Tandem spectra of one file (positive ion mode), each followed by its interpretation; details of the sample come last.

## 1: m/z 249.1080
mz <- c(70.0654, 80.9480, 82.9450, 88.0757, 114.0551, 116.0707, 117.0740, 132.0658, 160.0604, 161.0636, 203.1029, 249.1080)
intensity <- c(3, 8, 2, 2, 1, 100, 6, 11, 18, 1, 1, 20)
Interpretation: Likely formula C9H16N2O6 ([M+H]+, ion C9H17N2O6+). Likely class: Carboxylic acids and derivatives. Observed at 0.3 min.
Assigned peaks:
- 116.0707 = C5H10NO2+
- 132.0658 = C5H10NO3+
- 160.0604 = C6H10NO4+ loss of C3H7NO2
- 249.1080 = C9H17N2O6+ precursor
Ranked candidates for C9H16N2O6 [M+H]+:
- 0.49 2-[2-[bis(carboxymethyl)amino]ethyl-methylamino]acetic acid, CN(CCN(CC(=O)O)CC(=O)O)CC(=O)O
- 0.06 CC(NCCN(CC(=O)O)CC(=O)O)C(=O)O (in silico)
- 0.45 none of these

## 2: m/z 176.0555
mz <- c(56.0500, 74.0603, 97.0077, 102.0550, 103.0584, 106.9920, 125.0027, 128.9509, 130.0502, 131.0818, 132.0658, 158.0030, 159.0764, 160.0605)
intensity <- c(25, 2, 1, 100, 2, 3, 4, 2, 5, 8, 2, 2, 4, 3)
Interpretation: Ion formula C6H10NO5+; adduct and structure open. Likely class: Carboxylic acids and derivatives. Observed at 1.3 min.
Assigned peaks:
- 56.0500 = C3H6N+
- 102.0550 = C4H8NO2+ loss of C2H2O3
- 130.0502 = C5H8NO3+ loss of CH2O2

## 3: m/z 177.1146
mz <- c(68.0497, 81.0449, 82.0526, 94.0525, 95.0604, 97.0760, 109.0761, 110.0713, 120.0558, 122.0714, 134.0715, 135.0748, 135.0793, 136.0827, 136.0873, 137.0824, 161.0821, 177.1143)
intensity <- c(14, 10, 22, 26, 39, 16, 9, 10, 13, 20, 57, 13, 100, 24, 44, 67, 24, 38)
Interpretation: Ion formula C9H13N4+; adduct and structure open. Observed at 7.9 min.
Assigned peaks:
- 68.0497 = C4H6N+
- 81.0449 = C4H5N2+ loss of C5H8N2
- 94.0525 = C5H6N2+•
- 95.0604 = C5H7N2+ loss of C4H6N2
- 97.0760 = C5H9N2+ loss of C4H4N2
- 109.0761 = C6H9N2+ loss of C3H4N2
- 110.0713 = C5H8N3+ loss of C4H5N
- 120.0558 = C6H6N3+ loss of C3H7N
- 122.0714 = C6H8N3+ loss of C3H5N
- 134.0715 = C7H8N3+ loss of C2H5N
- 135.0793 = C7H9N3+•
- 136.0873 = C7H10N3+ loss of C2H3N
- 137.0824 = C6H9N4+ loss of C3H4
- 161.0821 = C8H9N4+ loss of CH4
- 177.1143 = C9H13N4+ precursor

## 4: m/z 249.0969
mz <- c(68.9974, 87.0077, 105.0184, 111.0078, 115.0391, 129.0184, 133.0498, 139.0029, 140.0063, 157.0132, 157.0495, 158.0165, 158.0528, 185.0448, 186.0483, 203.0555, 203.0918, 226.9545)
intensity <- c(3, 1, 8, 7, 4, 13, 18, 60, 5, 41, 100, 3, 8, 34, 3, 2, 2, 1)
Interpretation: Likely formula C10H16O7 ([M+H]+, ion C10H17O7+). Observed at 2.6 min.
Assigned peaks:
- 105.0184 = C3H5O4+
- 111.0078 = C5H3O3+
- 115.0391 = C5H7O3+
- 129.0184 = C5H5O4+
- 133.0498 = C5H9O4+
- 157.0495 = C7H9O4+ loss of C3H8O3
- 185.0448 = C8H9O5+ loss of C2H8O2
Ranked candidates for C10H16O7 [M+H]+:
- 0.30 5-ethoxy-3-ethoxycarbonyl-3-hydroxy-5-oxopentanoic acid, CCOC(=O)CC(O)(CC(=O)O)C(=O)OCC
- 0.29 CCOC(=O)CC(O)(CC(=O)OCC)C(=O)O
- 0.05 2-ethoxy-2-(2-ethoxy-2-oxoethyl)butanedioic acid, CCOC(=O)CC(CC(=O)O)(OCC)C(=O)O
- 0.36 none of these

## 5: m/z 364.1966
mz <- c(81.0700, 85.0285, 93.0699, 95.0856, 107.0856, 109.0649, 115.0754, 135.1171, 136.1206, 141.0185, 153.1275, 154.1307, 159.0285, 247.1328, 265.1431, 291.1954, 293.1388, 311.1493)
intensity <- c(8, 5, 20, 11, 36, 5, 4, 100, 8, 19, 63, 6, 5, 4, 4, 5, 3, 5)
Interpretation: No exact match. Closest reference: 2-(hydroxymethyl)-6-[4-(hydroxymethyl)-1-propan-2-ylcyclohex-3-en-1-yl]oxyoxane-3,4,5-triol, CC(C)C1(OC2OC(CO)C(O)C(O)C2O)CC=C(CO)CC1 ([M+NH4]+ 350.2173), shifted by +13.9793 (+O -H2). So [M+NH4]+ of C16H26O8. The scaffold is a hypothesis. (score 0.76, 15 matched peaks). Observed at 3.0 min.
Assigned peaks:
- 81.0700 = C6H9+
- 85.0285 = C4H5O2+
- 93.0699 = C7H9+
- 95.0856 = C7H11+
- 107.0856 = C8H11+
- 109.0649 = C7H9O+
- 135.1171 = C10H15+
- 141.0185 = C6H5O4+
- 153.1275 = C10H17O+
- 159.0285 = C6H7O5+
- 311.1493 = C16H23O6+ loss of 2 H2O + NH3

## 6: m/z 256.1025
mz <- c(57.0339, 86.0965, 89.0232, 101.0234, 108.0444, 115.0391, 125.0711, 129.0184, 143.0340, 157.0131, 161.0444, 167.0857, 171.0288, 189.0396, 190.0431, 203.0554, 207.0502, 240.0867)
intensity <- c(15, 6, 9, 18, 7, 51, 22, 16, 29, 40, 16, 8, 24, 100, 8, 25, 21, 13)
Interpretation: Likely formula C8H14O8 ([M+NH4]+, ion C8H18NO8+). Observed at 0.4 min.
Assigned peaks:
- 57.0339 = C3H5O+
- 89.0232 = C3H5O3+
- 101.0234 = C4H5O3+
- 115.0391 = C5H7O3+
- 129.0184 = C5H5O4+
- 143.0340 = C6H7O4+
- 157.0131 = C6H5O5+ loss of C2H13NO3
- 161.0444 = C6H9O5+ loss of C2H9NO3
- 171.0288 = C7H7O5+ loss of CH11NO3
- 189.0396 = C7H9O6+ loss of CH9NO2
- 203.0554 = C8H11O6+ loss of 2 H2O + NH3
- 207.0502 = C7H11O7+ loss of CH7NO
Ranked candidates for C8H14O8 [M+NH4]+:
- 0.14 mucic acid dimethyl ester, COC(=O)C(O)C(O)C(O)C(O)C(=O)OC
- 0.03 COC1(C(=O)O)OC(CO)C(O)C(O)C1O
- 0.83 none of these

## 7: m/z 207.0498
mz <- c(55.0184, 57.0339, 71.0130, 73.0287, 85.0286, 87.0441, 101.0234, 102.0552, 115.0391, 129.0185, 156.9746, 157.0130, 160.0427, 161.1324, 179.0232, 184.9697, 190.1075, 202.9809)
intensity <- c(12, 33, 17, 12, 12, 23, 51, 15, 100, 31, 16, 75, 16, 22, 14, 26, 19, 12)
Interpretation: Ion formula C7H11O7+; adduct and structure open. Observed at 0.4 min.
Assigned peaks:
- 55.0184 = C3H3O+
- 57.0339 = C3H5O+
- 71.0130 = C3H3O2+
- 73.0287 = C3H5O2+
- 85.0286 = C4H5O2+
- 87.0441 = C4H7O2+
- 101.0234 = C4H5O3+
- 115.0391 = C5H7O3+ loss of C2H4O4
- 129.0185 = C5H5O4+ loss of C2H6O3
- 157.0130 = C6H5O5+ loss of CH6O2

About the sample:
Source: Homo sapiens
Instrument: Q Exactive
Study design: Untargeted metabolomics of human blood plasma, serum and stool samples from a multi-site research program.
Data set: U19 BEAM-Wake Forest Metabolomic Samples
